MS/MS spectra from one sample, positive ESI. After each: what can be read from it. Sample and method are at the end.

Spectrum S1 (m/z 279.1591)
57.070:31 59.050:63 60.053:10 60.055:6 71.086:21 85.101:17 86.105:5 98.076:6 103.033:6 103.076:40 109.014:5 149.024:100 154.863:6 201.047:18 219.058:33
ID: Ion formula C16H23O4+; adduct and structure open. Likely class: Benzene and substituted derivatives. Confidence 0.99. Elutes at 1252 s. CE 35.
Annotated peaks: 57.070 = C4H9+; 59.050 = C3H7O+; 71.086 = C5H11+; 85.101 = C6H13+; 103.076 = C5H11O2+; 149.024 = C8H5O3+
Possible structures for C16H22O4 [M+H]+ (probability): Dibutyl phthalate, CCCCOC(=O)c1ccccc1C(=O)OCCCC (0.06); Diisobutyl phthalate, CC(C)COC(=O)c1ccccc1C(=O)OCC(C)C (0.06); Octyl hydrogen phthalate, CCCCCCCCOC(=O)c1ccccc1C(=O)O (0.05); other (0.83)

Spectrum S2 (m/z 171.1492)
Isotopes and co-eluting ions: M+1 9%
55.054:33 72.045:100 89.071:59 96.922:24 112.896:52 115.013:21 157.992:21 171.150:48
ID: C9H19N2O+; most likely C9H18N2O as [M+H]+. No structure assigned. Confidence 0.93. Elutes at 1253 s. CE 35.
Annotated peaks: 55.054 = C4H7+; 72.045 = C3H6NO+; 89.071 = C3H9N2O+; 171.150 = C9H19N2O+ precursor
Possible structures for C9H18N2O [M+H]+ (probability): 3-Cyclohexyl-1,1-dimethylurea, CN(C)C(=O)NC1CCCCC1 (0.25); other (0.75)

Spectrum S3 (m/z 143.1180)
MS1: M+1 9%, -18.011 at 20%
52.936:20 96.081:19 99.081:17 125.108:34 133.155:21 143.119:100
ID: Ion formula C7H15N2O+; adduct and structure open. Confidence 0.98. Elutes at 1254 s. CE 35.
Annotated peaks: 96.081 = C6H10N+; 99.081 = C6H11O+; 125.108 = C7H13N2+; 143.119 = C7H15N2O+ precursor
Possible structures for C7H14N2O [M+H]+ (probability): OC1CNC2CNCC2C1 (in silico) (0.10); OCC12CNCC1CNC2 (0.07); 1-hydroxycyclohexane-1-carboximidamide, N=C(N)C1(O)CCCCC1 (0.05); OCC1NCC2CNCC21 (0.04); other (0.74)

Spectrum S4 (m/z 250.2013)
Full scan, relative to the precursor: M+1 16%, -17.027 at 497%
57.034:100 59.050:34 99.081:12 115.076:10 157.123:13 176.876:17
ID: Tentative composition C12H28NO4+. Confidence 0.67. Elutes at 1254 s. CE 35.
Annotated peaks: 57.034 = C3H5O+; 59.050 = C3H7O+; 99.081 = C6H11O+; 115.076 = C6H11O2+; 157.123 = C9H17O2+

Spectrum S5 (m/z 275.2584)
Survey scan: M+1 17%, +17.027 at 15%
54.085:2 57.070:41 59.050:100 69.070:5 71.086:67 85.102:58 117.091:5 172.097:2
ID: C16H35O3+; most likely C16H34O3 as [M+H]+. No structure assigned. Confidence 0.99. Elutes at 1255 s. CE 35.
Annotated peaks: 57.070 = C4H9+; 59.050 = C3H7O+; 69.070 = C5H9+; 71.086 = C5H11+; 85.102 = C6H13+; 117.091 = C6H13O2+
Possible structures for C16H34O3 [M+H]+ (probability): 1-(1-decoxypropan-2-yloxy)propan-2-ol, CCCCCCCCCCOCC(C)OCC(C)O (0.11); CC(C)CCCC(C)CCOCC(C)OCC(C)O (in silico) (0.08); other (0.81)

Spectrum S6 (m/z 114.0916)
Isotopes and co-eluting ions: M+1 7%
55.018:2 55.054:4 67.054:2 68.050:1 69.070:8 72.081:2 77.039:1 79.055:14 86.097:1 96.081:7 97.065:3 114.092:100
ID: Ion formula C6H12NO+; adduct and structure open. Confidence 1.00. Elutes at 1256 s. CE 35.
Annotated peaks: 55.018 = C3H3O+; 55.054 = C4H7+; 67.054 = C5H7+; 68.050 = C4H6N+; 69.070 = C5H9+; 72.081 = C4H10N+; 79.055 = C6H7+; 86.097 = C5H12N+; 96.081 = C6H10N+; 97.065 = C6H9O+; 114.092 = C6H12NO+ precursor

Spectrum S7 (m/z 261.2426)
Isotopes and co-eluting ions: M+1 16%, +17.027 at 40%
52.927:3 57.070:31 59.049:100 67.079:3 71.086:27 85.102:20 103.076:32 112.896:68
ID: C15H33O3+; most likely C15H32O3 as [M+H]+. No structure assigned. Likely class: Organooxygen compounds. Confidence 0.97. Elutes at 1256 s. CE 35.
Annotated peaks: 57.070 = C4H9+; 59.049 = C3H7O+; 71.086 = C5H11+; 85.102 = C6H13+; 103.076 = C5H11O2+
Possible structures for C15H32O3 [M+H]+ (probability): 1-[2-(2-methoxyethoxy)ethoxy]decane, CCCCCCCCCCOCCOCCOC (0.45); other (0.55)

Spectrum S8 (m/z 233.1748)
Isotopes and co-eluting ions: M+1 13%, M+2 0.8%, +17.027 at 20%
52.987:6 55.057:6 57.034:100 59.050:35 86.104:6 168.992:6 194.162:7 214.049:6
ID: Ion formula C12H25O4+; adduct and structure open. Confidence 0.92. Elutes at 1256 s. CE 35.
Annotated peaks: 57.034 = C3H5O+; 59.050 = C3H7O+
Possible structures for C12H24O4 [M+H]+ (probability): CC=COC(C)COCC(C)OCC(C)O (in silico) (0.07); CC=COCC(C)OCC(C)OCC(C)O (0.06); other (0.87)

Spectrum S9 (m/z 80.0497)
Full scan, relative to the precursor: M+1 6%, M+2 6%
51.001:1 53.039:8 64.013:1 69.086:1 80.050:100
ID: Ion formula C5H6N+; adduct and structure open. Confidence 1.00. Elutes at 1256 s. CE 35.
Annotated peaks: 53.039 = C4H5+; 80.050 = C5H6N+ precursor

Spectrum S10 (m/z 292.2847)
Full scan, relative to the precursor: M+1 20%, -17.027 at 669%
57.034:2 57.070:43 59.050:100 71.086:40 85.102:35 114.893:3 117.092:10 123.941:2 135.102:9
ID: C16H38NO3+; most likely C16H34O3 as [M+NH4]+. No structure assigned. Confidence 0.95. Elutes at 1256 s. CE 35.
Annotated peaks: 57.070 = C4H9+; 59.050 = C3H7O+; 71.086 = C5H11+; 85.102 = C6H13+; 117.092 = C6H13O2+; 135.102 = C6H15O3+

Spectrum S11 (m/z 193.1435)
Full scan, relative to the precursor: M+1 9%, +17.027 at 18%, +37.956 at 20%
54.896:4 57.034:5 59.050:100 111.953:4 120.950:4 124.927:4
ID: Ion formula C9H21O4+; adduct and structure open. Confidence 0.92. Elutes at 1257 s. CE 35.
Annotated peaks: 57.034 = C3H5O+; 59.050 = C3H7O+
Possible structures for C9H20O4 [M+H]+ (probability): 2-[2-(2-hydroxypropoxy)propoxy]propan-1-ol, CC(O)COC(C)COC(C)CO (0.26); 3-[3-(3-hydroxypropoxy)propoxy]propan-1-ol, OCCCOCCCOCCCO (0.11); CC(CO)OCCCOCCCO (in silico) (0.03); other (0.60)

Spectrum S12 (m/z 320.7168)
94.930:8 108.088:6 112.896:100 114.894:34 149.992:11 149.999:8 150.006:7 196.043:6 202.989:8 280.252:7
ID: No confident match or formula. Elutes at 1257 s. CE 35.

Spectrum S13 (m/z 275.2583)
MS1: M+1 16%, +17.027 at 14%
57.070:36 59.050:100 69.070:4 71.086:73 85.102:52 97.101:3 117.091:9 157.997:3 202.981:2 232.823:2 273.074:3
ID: C16H35O3+; most likely C16H34O3 as [M+H]+. No structure assigned. Confidence 0.99. Elutes at 1261 s. CE 35.
Annotated peaks: 57.070 = C4H9+; 59.050 = C3H7O+; 71.086 = C5H11+; 85.102 = C6H13+; 117.091 = C6H13O2+
Possible structures for C16H34O3 [M+H]+ (probability): 1-(1-decoxypropan-2-yloxy)propan-2-ol, CCCCCCCCCCOCC(C)OCC(C)O (0.11); CC(C)CCCC(C)CCOCC(C)OCC(C)O (in silico) (0.08); other (0.81)

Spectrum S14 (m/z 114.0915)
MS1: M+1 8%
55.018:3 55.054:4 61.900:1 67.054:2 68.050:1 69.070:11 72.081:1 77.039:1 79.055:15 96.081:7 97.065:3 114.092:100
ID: Ion formula C6H12NO+; adduct and structure open. Confidence 1.00. Elutes at 1261 s. CE 35.
Annotated peaks: 55.018 = C3H3O+; 55.054 = C4H7+; 67.054 = C5H7+; 68.050 = C4H6N+; 69.070 = C5H9+; 72.081 = C4H10N+; 79.055 = C6H7+; 96.081 = C6H10N+; 97.065 = C6H9O+; 114.092 = C6H12NO+ precursor

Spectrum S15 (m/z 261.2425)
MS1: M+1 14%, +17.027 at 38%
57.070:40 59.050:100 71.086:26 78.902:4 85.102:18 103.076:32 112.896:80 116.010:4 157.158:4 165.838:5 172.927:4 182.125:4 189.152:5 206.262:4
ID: C15H33O3+; most likely C15H32O3 as [M+H]+. No structure assigned. Likely class: Organooxygen compounds. Confidence 0.96. Elutes at 1261 s. CE 35.
Annotated peaks: 57.070 = C4H9+; 59.050 = C3H7O+; 71.086 = C5H11+; 85.102 = C6H13+; 103.076 = C5H11O2+
Possible structures for C15H32O3 [M+H]+ (probability): 1-[2-(2-methoxyethoxy)ethoxy]decane, CCCCCCCCCCOCCOCCOC (0.45); other (0.55)

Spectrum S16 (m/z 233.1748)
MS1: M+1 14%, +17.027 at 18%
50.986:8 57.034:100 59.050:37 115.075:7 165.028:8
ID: Ion formula C12H25O4+; adduct and structure open. Confidence 0.93. Elutes at 1261 s. CE 35.
Annotated peaks: 57.034 = C3H5O+; 59.050 = C3H7O+; 115.075 = C6H11O2+
Possible structures for C12H24O4 [M+H]+ (probability): CCC(=O)OCCCOCCCOC(C)C (in silico) (0.10); 1,5,9,13-tetraoxacyclohexadecane, C1COCCCOCCCOCCCOC1 (0.04); other (0.86)

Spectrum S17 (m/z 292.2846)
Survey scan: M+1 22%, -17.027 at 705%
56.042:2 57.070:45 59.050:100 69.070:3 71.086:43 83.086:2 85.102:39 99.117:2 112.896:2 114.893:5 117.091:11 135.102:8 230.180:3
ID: C16H38NO3+; most likely C16H34O3 as [M+NH4]+. No structure assigned. Confidence 0.95. Elutes at 1262 s. CE 35.
Annotated peaks: 57.070 = C4H9+; 59.050 = C3H7O+; 71.086 = C5H11+; 85.102 = C6H13+; 117.091 = C6H13O2+; 135.102 = C6H15O3+

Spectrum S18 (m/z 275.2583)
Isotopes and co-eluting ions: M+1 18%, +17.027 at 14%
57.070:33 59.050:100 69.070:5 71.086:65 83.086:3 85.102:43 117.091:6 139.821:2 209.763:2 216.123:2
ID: C16H35O3+; most likely C16H34O3 as [M+H]+. No structure assigned. Confidence 0.99. Elutes at 1266 s. CE 35.
Annotated peaks: 57.070 = C4H9+; 59.050 = C3H7O+; 69.070 = C5H9+; 71.086 = C5H11+; 85.102 = C6H13+; 117.091 = C6H13O2+
Possible structures for C16H34O3 [M+H]+ (probability): 1-(1-decoxypropan-2-yloxy)propan-2-ol, CCCCCCCCCCOCC(C)OCC(C)O (0.11); CC(C)CCCC(C)CCOCC(C)OCC(C)O (in silico) (0.08); other (0.81)

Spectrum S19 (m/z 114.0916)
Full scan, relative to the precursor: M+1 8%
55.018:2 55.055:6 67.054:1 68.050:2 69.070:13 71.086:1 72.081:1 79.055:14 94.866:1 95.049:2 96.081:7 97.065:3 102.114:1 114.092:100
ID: Ion formula C6H12NO+; adduct and structure open. Confidence 1.00. Elutes at 1266 s. CE 35.
Annotated peaks: 55.018 = C3H3O+; 55.055 = C4H7+; 67.054 = C5H7+; 68.050 = C4H6N+; 69.070 = C5H9+; 71.086 = C5H11+; 72.081 = C4H10N+; 79.055 = C6H7+; 96.081 = C6H10N+; 97.065 = C6H9O+; 114.092 = C6H12NO+ precursor

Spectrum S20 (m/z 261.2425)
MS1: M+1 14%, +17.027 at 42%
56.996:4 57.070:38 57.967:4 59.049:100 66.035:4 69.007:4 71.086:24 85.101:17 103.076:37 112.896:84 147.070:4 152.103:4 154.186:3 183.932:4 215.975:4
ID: C15H33O3+; most likely C15H32O3 as [M+H]+. No structure assigned. Likely class: Organooxygen compounds. Confidence 0.96. Elutes at 1266 s. CE 35.
Annotated peaks: 57.070 = C4H9+; 59.049 = C3H7O+; 71.086 = C5H11+; 85.101 = C6H13+; 103.076 = C5H11O2+
Possible structures for C15H32O3 [M+H]+ (probability): 1-[2-(2-methoxyethoxy)ethoxy]decane, CCCCCCCCCCOCCOCCOC (0.45); other (0.55)

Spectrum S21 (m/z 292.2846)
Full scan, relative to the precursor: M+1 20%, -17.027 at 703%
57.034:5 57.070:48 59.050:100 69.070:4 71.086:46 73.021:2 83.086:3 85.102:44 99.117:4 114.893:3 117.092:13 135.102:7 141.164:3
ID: C16H38NO3+; most likely C16H34O3 as [M+NH4]+. No structure assigned. Confidence 0.95. Elutes at 1267 s. CE 35.
Annotated peaks: 57.034 = C3H5O+; 57.070 = C4H9+; 59.050 = C3H7O+; 71.086 = C5H11+; 85.102 = C6H13+; 117.092 = C6H13O2+; 135.102 = C6H15O3+

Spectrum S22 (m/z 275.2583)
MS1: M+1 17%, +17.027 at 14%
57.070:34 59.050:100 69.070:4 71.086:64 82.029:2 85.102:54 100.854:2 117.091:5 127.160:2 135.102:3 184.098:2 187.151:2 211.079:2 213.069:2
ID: C16H35O3+; most likely C16H34O3 as [M+H]+. No structure assigned. Confidence 0.99. Elutes at 1271 s. CE 35.
Annotated peaks: 57.070 = C4H9+; 59.050 = C3H7O+; 69.070 = C5H9+; 71.086 = C5H11+; 85.102 = C6H13+; 117.091 = C6H13O2+
Possible structures for C16H34O3 [M+H]+ (probability): 1-(1-decoxypropan-2-yloxy)propan-2-ol, CCCCCCCCCCOCC(C)OCC(C)O (0.11); CC(C)CCCC(C)CCOCC(C)OCC(C)O (in silico) (0.08); other (0.81)

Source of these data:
Source: Vibrio cholerae
MS platform: Thermo Fusion Orbitrap
Run details: material: bacterial cells; method: hilic pos; strain: N16961 background; sample source: Bacterial origin; factor: mutanat
Study: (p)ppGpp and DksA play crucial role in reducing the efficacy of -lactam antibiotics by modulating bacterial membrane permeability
